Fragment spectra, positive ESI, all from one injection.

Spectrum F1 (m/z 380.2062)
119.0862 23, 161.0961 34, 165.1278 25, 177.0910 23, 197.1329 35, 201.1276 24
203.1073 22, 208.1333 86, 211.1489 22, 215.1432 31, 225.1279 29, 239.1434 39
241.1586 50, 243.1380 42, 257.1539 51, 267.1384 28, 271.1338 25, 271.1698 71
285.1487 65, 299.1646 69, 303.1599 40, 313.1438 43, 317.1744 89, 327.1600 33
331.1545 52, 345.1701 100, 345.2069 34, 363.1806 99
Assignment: Composition C20H30NO6+; not identified further. RT = 8.4 min.
Peak formulas, by exact mass: m/z 363.1806 C20H27O6+ (NH3 lost) | m/z 345.1701 C20H25O5+ (H2O + NH3 lost) | m/z 331.1545 C19H23O5+ (CH7NO lost) | m/z 327.1600 C20H23O4+ (2 H2O + NH3 lost) | m/z 313.1438 C19H21O4+ (CH9NO2 lost) | m/z 303.1599 C18H23O4+ (C2H7NO2 lost) | m/z 299.1646 C19H23O3+ (CH7NO3 lost) | m/z 285.1487 C18H21O3+ (C2H9NO3 lost) | m/z 271.1698 C18H23O2+ | m/z 271.1338 C17H19O3+ | m/z 267.1384 C18H19O2+ | m/z 257.1539 C17H21O2+ | m/z 243.1380 C16H19O2+ | m/z 241.1586 C17H21O+ | m/z 239.1434 C17H19O+ | m/z 215.1432 C15H19O+ | m/z 211.1489 C16H19+ | m/z 208.1333 C12H18NO2+ | m/z 203.1073 C13H15O2+ | m/z 201.1276 C14H17O+ | m/z 197.1329 C15H17+ | m/z 177.0910 C11H13O2+ | m/z 165.1278 C11H17O+ | m/z 161.0961 C11H13O+ | m/z 119.0862 C9H11+

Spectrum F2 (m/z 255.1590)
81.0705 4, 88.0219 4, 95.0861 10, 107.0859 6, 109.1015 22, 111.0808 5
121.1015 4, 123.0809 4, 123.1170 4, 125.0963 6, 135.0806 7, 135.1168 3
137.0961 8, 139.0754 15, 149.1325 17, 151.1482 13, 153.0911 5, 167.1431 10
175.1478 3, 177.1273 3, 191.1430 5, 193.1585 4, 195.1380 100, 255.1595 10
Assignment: Composition C14H23O4+; not identified further. RT = 8.4 min.
Peak formulas, by exact mass: m/z 255.1595 C14H23O4+ precursor | m/z 195.1380 C12H19O2+ (C2H4O2 lost) | m/z 191.1430 C13H19O+ (CH2O2 + H2O lost) | m/z 167.1431 C11H19O+ (C3H4O3 lost) | m/z 153.0911 C9H13O2+ | m/z 151.1482 C11H19+ | m/z 149.1325 C11H17+ | m/z 139.0754 C8H11O2+ | m/z 137.0961 C9H13O+ | m/z 135.0806 C9H11O+ | m/z 125.0963 C8H13O+ | m/z 123.1170 C9H15+ | m/z 121.1015 C9H13+ | m/z 111.0808 C7H11O+ | m/z 109.1015 C8H13+ | m/z 107.0859 C8H11+ | m/z 95.0861 C7H11+

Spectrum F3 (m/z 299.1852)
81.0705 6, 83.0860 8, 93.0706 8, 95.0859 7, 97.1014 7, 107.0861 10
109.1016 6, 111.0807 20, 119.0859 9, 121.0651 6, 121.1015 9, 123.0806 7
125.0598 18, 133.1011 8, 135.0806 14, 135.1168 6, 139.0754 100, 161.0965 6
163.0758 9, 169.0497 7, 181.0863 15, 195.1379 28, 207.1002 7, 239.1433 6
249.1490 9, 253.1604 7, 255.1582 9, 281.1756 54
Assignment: Composition C16H27O5+; not identified further. RT = 8.4 min.
Peak formulas, by exact mass: m/z 281.1756 C16H25O4+ (H2O lost) | m/z 249.1490 C15H21O3+ (CH6O2 lost) | m/z 195.1379 C12H19O2+ | m/z 181.0863 C10H13O3+ | m/z 169.0497 C8H9O4+ | m/z 163.0758 C10H11O2+ | m/z 161.0965 C11H13O+ | m/z 139.0754 C8H11O2+ | m/z 135.1168 C10H15+ | m/z 135.0806 C9H11O+ | m/z 133.1011 C10H13+ | m/z 125.0598 C7H9O2+ | m/z 123.0806 C8H11O+ | m/z 121.1015 C9H13+ | m/z 121.0651 C8H9O+ | m/z 119.0859 C9H11+ | m/z 111.0807 C7H11O+ | m/z 109.1016 C8H13+ | m/z 107.0861 C8H11+ | m/z 97.1014 C7H13+ | m/z 95.0859 C7H11+ | m/z 93.0706 C7H9+ | m/z 83.0860 C6H11+ | m/z 81.0705 C6H9+

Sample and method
Source given for the study: environmental samples
MS platform: Q Exactive
Preparation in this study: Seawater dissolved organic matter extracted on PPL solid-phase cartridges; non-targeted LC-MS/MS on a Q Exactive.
Extract: PPL solid-phase extraction
Material: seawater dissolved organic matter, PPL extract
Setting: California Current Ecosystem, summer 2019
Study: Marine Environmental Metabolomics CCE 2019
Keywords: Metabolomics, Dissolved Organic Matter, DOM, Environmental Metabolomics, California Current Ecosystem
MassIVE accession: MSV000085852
